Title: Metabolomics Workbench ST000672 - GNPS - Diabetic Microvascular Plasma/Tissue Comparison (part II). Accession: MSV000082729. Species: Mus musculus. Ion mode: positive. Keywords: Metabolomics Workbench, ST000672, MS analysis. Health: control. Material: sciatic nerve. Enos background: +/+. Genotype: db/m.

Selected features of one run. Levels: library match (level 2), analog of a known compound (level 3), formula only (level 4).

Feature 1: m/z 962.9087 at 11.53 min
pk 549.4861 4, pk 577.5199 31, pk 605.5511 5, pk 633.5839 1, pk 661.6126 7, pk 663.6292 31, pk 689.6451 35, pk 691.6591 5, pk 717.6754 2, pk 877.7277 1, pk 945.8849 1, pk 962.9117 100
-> Level 3: TG 58:1 | C61H116O6 | [M+NH4]+.
Peak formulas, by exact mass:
- 962.9117 C61H120NO6+ (precursor)
- 717.6754 C47H89O4+
- 691.6591 C45H87O4+
- 689.6451 C45H85O4+
- 663.6292 C43H83O4+
- 661.6126 C43H81O4+
- 605.5511 C39H73O4+
- 577.5199 C37H69O4+
- 549.4861 C35H65O4+

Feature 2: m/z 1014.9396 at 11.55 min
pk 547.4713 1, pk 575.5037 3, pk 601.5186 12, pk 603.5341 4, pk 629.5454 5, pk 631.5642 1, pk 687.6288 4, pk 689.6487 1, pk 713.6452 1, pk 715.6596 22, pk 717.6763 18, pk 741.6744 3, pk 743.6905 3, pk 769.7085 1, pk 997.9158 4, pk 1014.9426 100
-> Level 3: TG 62:3 | C65H120O6 | [M+NH4]+.
Peak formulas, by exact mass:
- 1014.9426 C65H124NO6+ (precursor)
- 997.9158 C65H121O6+
- 743.6905 C49H91O4+
- 741.6744 C49H89O4+
- 717.6763 C47H89O4+
- 715.6596 C47H87O4+
- 713.6452 C47H85O4+
- 689.6487 C45H85O4+
- 687.6288 C45H83O4+
- 631.5642 C41H75O4+
- 603.5341 C39H71O4+
- 601.5186 C39H69O4+
- 575.5037 C37H67O4+

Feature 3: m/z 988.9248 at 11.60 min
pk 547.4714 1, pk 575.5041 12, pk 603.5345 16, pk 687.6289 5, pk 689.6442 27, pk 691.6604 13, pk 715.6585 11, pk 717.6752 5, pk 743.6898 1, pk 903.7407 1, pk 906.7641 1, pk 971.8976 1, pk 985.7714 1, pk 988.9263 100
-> [M+NH4]+ of TG 60:2, C63H118O6 (rule-based lipid annotation).
Peak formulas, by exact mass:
- 988.9263 C63H122NO6+ (precursor)
- 971.8976 C63H119O6+
- 717.6752 C47H89O4+
- 715.6585 C47H87O4+
- 691.6604 C45H87O4+
- 689.6442 C45H85O4+
- 687.6289 C45H83O4+
- 603.5345 C39H71O4+
- 575.5041 C37H67O4+

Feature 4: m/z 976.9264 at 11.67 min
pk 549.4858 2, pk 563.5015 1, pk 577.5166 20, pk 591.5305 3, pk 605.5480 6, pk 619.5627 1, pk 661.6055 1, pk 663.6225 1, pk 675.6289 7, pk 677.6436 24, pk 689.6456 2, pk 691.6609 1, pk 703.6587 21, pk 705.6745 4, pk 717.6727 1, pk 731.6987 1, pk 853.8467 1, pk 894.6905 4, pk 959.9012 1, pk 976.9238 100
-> [M+NH4]+ of TG 59:1, C62H118O6 (rule-based lipid annotation).
Peak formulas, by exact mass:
- 976.9238 C62H122NO6+ (precursor)
- 717.6727 C47H89O4+
- 705.6745 C46H89O4+
- 703.6587 C46H87O4+
- 691.6609 C45H87O4+
- 689.6456 C45H85O4+
- 677.6436 C44H85O4+
- 675.6289 C44H83O4+
- 605.5480 C39H73O4+
- 577.5166 C37H69O4+
- 563.5015 C36H67O4+
- 549.4858 C35H65O4+

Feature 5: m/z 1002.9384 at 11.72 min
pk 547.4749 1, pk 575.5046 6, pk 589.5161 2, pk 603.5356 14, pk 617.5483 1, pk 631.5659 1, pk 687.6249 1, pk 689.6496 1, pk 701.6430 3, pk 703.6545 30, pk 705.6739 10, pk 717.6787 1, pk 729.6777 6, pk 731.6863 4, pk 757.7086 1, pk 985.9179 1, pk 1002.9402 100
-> Level 3: TG 61:2 | C64H120O6 | [M+NH4]+.
Peak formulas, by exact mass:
- 1002.9402 C64H124NO6+ (precursor)
- 985.9179 C64H121O6+
- 729.6777 C48H89O4+
- 717.6787 C47H89O4+
- 705.6739 C46H89O4+
- 701.6430 C46H85O4+
- 617.5483 C40H73O4+
- 603.5356 C39H71O4+
- 589.5161 C38H69O4+
- 575.5046 C37H67O4+

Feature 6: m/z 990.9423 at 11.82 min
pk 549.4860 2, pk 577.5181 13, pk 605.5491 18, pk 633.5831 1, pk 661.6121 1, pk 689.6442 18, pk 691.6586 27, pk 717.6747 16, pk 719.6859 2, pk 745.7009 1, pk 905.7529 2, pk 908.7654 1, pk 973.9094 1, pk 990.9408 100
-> triacylglycerol; TG 60:1; C63H120O6; [M+NH4]+.
Peak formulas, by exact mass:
- 990.9408 C63H124NO6+ (precursor)
- 717.6747 C47H89O4+
- 691.6586 C45H87O4+
- 689.6442 C45H85O4+
- 661.6121 C43H81O4+
- 633.5831 C41H77O4+
- 605.5491 C39H73O4+
- 577.5181 C37H69O4+
- 549.4860 C35H65O4+

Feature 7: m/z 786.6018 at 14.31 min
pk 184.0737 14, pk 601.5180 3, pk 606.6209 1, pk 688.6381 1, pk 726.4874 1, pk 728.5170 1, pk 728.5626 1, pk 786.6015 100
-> PC 36:2, C44H84NO8P, [M+H]+; phosphatidylcholine by its class-specific fragments.
Peak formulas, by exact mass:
- 786.6015 C44H85NO8P+ (precursor)
- 728.5626 C41H79NO7P+
- 606.6209 C40H80NO2+
- 601.5180 C39H69O4+
- 184.0737 C5H15NO4P+

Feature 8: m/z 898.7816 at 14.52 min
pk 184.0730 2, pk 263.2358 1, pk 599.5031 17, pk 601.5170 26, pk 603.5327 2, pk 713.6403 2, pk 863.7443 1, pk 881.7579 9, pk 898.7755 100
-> triacylglycerol; TG 54:5; C57H100O6; [M+NH4]+.
Peak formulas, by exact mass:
- 881.7579 C57H101O6+
- 603.5327 C39H71O4+
- 601.5170 C39H69O4+
- 599.5031 C39H67O4+

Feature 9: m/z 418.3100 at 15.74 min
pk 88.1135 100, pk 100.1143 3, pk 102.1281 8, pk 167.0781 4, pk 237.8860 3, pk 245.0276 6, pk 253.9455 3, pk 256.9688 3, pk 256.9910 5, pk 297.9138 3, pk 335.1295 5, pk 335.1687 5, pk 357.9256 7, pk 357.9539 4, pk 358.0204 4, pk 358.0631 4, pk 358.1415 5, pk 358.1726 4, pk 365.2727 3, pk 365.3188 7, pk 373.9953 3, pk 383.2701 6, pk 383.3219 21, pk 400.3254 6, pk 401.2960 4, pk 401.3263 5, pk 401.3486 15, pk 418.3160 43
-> Not annotated.

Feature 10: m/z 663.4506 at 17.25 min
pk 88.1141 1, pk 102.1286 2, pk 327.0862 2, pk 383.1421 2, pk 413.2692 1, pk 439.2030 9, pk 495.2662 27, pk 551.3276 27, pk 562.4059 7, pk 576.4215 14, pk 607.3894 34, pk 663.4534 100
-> Tentative: Tris(2,4-di-tert-butylphenyl)phosphate (C42H63O4P, [M+H]+), CC(C)(C)c1ccc(OP(=O)(Oc2ccc(C(C)(C)C)cc2C(C)(C)C)Oc2ccc(C(C)(C)C)cc2C(C)(C)C)c(C(C)(C)C)c1, or a close isomer.
Peak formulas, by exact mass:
- 663.4534 C42H64O4P+ (precursor)
- 607.3894 C38H56O4P+
- 551.3276 C34H48O4P+
- 495.2662 C30H40O4P+
- 439.2030 C26H32O4P+
- 383.1421 C22H24O4P+

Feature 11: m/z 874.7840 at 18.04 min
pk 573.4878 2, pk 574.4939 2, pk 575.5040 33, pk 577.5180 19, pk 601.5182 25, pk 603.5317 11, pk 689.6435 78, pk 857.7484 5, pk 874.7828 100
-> [M+NH4]+ of TG 52:3, C55H100O6 (rule-based lipid annotation).
Peak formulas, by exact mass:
- 874.7828 C55H104NO6+ (precursor)
- 689.6435 C45H85O4+
- 603.5317 C39H71O4+
- 601.5182 C39H69O4+
- 577.5180 C37H69O4+
- 575.5040 C37H67O4+
